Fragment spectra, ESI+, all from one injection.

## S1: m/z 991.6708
(104.107;59) C5H14NO+
(184.073;82) C5H15NO4P+
(478.330;9)
(496.340;100)
(991.670;69) C48H101N2O14P2+ (precursor)
Interpretation: The ion is C48H101N2O14P2+. Class: Glycerophospholipids. Estimated probability 0.99. Observed at 12.7 min.

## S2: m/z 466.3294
(84.080;10) C5H10N+
(98.984;5) H4O4P+
(155.010;8) C3H8O5P+
(198.053;3)
(294.316;84) C20H40N+ (loss of C3H9O6P)
(295.319;18)
(312.326;20) C20H42NO+ (loss of C3H7O5P)
(423.288;3)
(448.319;7) C23H47NO5P+ (loss of H2O)
(466.329;100) C23H49NO6P+ (precursor)
Interpretation: The ion is C23H49NO6P+. Class: Glycerophospholipids. Estimated probability 1.00. Observed at 14.4 min.

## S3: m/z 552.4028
(86.096;15) C5H12N+
(104.107;49) C5H14NO+
(125.000;10) C2H6O4P+
(184.074;100) C5H15NO4P+
(185.077;5)
(552.402;38) C28H59NO7P+ (precursor)
Interpretation: lysophosphatidylcholine; LPC 20:0; C28H58NO7P; [M+H]+. Branching and the place of the chain on the backbone are not determined. Observed at 15.3 min.

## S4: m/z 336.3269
(69.070;17) C5H9+
(72.044;5) C3H6NO+
(81.069;51) C6H9+
(83.085;45) C6H11+
(95.085;71) C7H11+
(97.101;39) C7H13+
(109.101;40) C8H13+
(114.091;13) C6H12NO+
(121.101;18) C9H13+
(128.107;10) C7H14NO+
(135.117;13) C10H15+
(137.133;9) C10H17+ (loss of C12H25NO)
(147.117;8) C11H15+ (loss of C11H27NO)
(156.139;7) C9H18NO+ (loss of C13H24)
(170.154;9) C10H20NO+ (loss of C12H22)
(184.170;8) C11H22NO+ (loss of C11H20)
(198.185;7) C12H24NO+ (loss of C10H18)
(226.216;7) C14H28NO+ (loss of C8H14)
(240.233;6) C15H30NO+ (loss of C7H12)
(319.299;85) C22H39O+ (loss of NH3)
(336.327;100) C22H42NO+ (precursor)
Interpretation: The ion is C22H42NO+. Estimated probability 0.96. Observed at 17.8 min.

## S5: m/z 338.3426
(83.085;22) C6H11+
(95.085;22) C7H11+
(97.101;18) C7H13+
(121.102;10) C9H13+
(135.118;5) C10H15+
(321.314;17) C22H41O+ (loss of NH3)
(338.342;100) C22H44NO+ (precursor)
Interpretation: The ion is C22H44NO+. Class: Fatty Acyls. Estimated probability 1.00. Observed at 18.3 min.

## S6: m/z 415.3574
(81.069;11) C6H9+
(95.085;17) C7H11+
(97.101;5) C7H13+
(109.101;7) C8H13+
(119.086;7) C9H11+
(121.101;4) C9H13+
(123.117;4) C9H15+
(133.101;4) C10H13+
(135.117;5) C10H15+
(145.101;5) C11H13+
(147.117;5) C11H15+
(159.116;6) C12H15+
(161.133;4) C12H17+
(175.112;11) C12H15O+
(187.148;2) C14H19+
(199.149;2) C15H19+
(211.147;2) C16H19+
(229.159;3) C16H21O+ (loss of C12H26O)
(397.346;8) C28H45O+ (loss of H2O)
(415.357;100) C28H47O2+ (precursor)
Interpretation: Likely formula C28H46O2 ([M+H]+, ion C28H47O2+). Class: Steroids and steroid derivatives. Estimated probability 0.94. Observed at 18.5 min.
Structure candidates for C28H46O2 [M+H]+, most likely first: 15% CC(C)C(C)CCC(C)C1CCC2C3C(C=O)=C4CC(O)CCC4(C)C3CCC12C; 6% 7-Ketocampesterol, CC(C)C(C)CCC(C)C1CCC2C3C(=O)C=C4CC(O)CCC4(C)C3CCC12C; 5% CCC(CCCC1CCC2C3C(=O)C=C4CC(O)CCC4(C)C3CCC12C)C(C)C; 4% CC(C)CCCC(C)C1CCC2C3C(=O)C=C4C(C)(C)OCCC4(C)C3CCC12C; 70% not listed

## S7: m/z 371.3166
(71.085;4) C5H11+
(101.059;45) C5H9O2+
(111.044;37) C6H7O2+
(129.055;100) C6H9O3+
(147.066;21) C6H11O4+
(355.071;5)
Interpretation: Putatively Di(2-ethylhexyl) adipate (C22H42O4, [M+H]+): CCCCC(CC)COC(=O)CCCCC(=O)OCC(CC)CCCC. Compound class: Fatty Acyls. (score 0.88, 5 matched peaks). Observed at 18.8 min.

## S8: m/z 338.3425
(69.069;6) C5H9+
(71.085;2) C5H11+
(79.054;2) C6H7+
(81.070;5) C6H9+
(83.085;12) C6H11+
(86.060;3) C4H8NO+
(93.070;5) C7H9+
(95.085;7) C7H11+
(97.101;10) C7H13+
(100.076;5) C5H10NO+
(107.085;4) C8H11+
(109.101;4) C8H13+
(111.080;4) C7H11O+
(114.091;5) C6H12NO+
(121.101;5) C9H13+
(125.096;2) C8H13O+
(128.107;3) C7H14NO+
(135.117;4) C10H15+
(149.133;3) C11H17+ (loss of C11H27NO)
(303.305;7) C22H39+ (loss of H2O + NH3)
(321.316;19) C22H41O+ (loss of NH3)
(338.342;100) C22H44NO+ (precursor)
Interpretation: The ion is C22H44NO+. Class: Fatty Acyls. Estimated probability 1.00. Observed at 18.8 min.

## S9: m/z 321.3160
(69.069;5) C5H9+
(81.070;19) C6H9+
(95.085;18) C7H11+
(109.101;12) C8H13+
(121.101;7) C9H13+
(321.316;100) C22H41O+ (precursor)
Interpretation: The ion is C22H41O+. Estimated probability 0.95. Observed at 18.9 min.

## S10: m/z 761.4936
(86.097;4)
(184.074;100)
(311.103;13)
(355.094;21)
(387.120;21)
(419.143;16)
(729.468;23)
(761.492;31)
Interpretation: Unknown. Observed at 19.9 min.

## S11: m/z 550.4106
(97.101;6) C7H13+
(152.071;34) C8H10NO2+
(180.066;15) C9H10NO3+
(198.077;19) C9H12NO4+
(212.092;29) C10H14NO4+
(272.113;100) C12H18NO6+
Interpretation: Formula only (level 4): ion C32H56NO6+; adduct uncertain. Observed at 20.2 min.

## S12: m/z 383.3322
(69.069;26) C5H9+
(81.070;7) C6H9+
(97.065;48) C6H9O+
(109.064;57) C7H9O+
(123.080;5) C8H11O+
(383.331;100) C27H43O+ (precursor)
Interpretation: The ion is C27H43O+. Class: Steroids and steroid derivatives. Estimated probability 1.00. Observed at 20.4 min.

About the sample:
Organism or sample type: Montastraea cavernosa
MS platform: impact II
Preparation in this study: Syringe samples from corals extracted with solvent; LC-MS/MS on a Bruker impact II QTOF.
Health: apparently healthy
Material: coral syringe sample
Title: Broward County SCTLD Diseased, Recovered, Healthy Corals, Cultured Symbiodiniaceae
